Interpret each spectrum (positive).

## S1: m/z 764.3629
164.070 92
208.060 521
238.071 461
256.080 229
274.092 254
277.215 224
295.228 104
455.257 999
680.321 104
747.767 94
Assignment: Unknown. Retention 6.2 min.

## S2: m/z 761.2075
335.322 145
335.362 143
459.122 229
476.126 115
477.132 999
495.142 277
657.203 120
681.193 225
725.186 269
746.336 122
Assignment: Unknown. Retention 6.2 min.

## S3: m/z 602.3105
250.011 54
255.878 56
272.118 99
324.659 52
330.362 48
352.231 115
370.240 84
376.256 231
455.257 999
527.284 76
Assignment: Unassigned. Retention 6.3 min.

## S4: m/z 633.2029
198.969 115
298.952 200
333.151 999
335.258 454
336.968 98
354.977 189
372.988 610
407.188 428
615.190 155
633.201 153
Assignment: Not annotated. Retention 8.5 min.

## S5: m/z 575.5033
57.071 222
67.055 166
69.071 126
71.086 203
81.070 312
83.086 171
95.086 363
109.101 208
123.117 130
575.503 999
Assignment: C37H67O4+; most likely C37H68O5 as [M+H-H2O]+. No structure assigned. Retention 8.5 min.
Fragment ions: m/z 57.071 C4H9+ | m/z 67.055 C5H7+ | m/z 69.071 C5H9+ | m/z 71.086 C5H11+ | m/z 81.070 C6H9+ | m/z 83.086 C6H11+ | m/z 95.086 C7H11+ | m/z 109.101 C8H13+ | m/z 123.117 C9H15+ | m/z 575.503 precursor

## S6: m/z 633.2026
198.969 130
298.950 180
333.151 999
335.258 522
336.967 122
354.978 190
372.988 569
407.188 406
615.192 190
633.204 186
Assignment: Precursor ion composition C31H37BrF3N4O2+; no structure assigned. Retention 8.5 min.
Fragment ions: m/z 198.969 C4H6BrF2N2+ | m/z 333.151 C20H18FN4+ | m/z 335.258 C19H33N3O2+• | m/z 354.978 C18H9BrFO2+ | m/z 372.988 C16H8BrF2N4+ | m/z 615.192 C31H35BrF3N4O+ (H2O lost) | m/z 633.204 precursor

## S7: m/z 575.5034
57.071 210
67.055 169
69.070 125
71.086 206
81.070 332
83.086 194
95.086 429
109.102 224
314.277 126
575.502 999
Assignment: C37H67O4+; most likely C37H68O5 as [M+H-H2O]+. No structure assigned. Retention 8.5 min.
Fragment ions: m/z 57.071 C4H9+ | m/z 67.055 C5H7+ | m/z 69.070 C5H9+ | m/z 71.086 C5H11+ | m/z 81.070 C6H9+ | m/z 83.086 C6H11+ | m/z 95.086 C7H11+ | m/z 109.102 C8H13+ | m/z 575.502 precursor

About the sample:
Organism or sample type: Aloe vera
Instrument: Orbitrap Fusion
Study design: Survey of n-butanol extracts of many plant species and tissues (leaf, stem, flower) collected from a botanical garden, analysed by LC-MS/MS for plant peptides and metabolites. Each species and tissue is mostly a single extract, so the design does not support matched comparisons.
Material: flower
Setting: botanical garden, adult live plants
Title: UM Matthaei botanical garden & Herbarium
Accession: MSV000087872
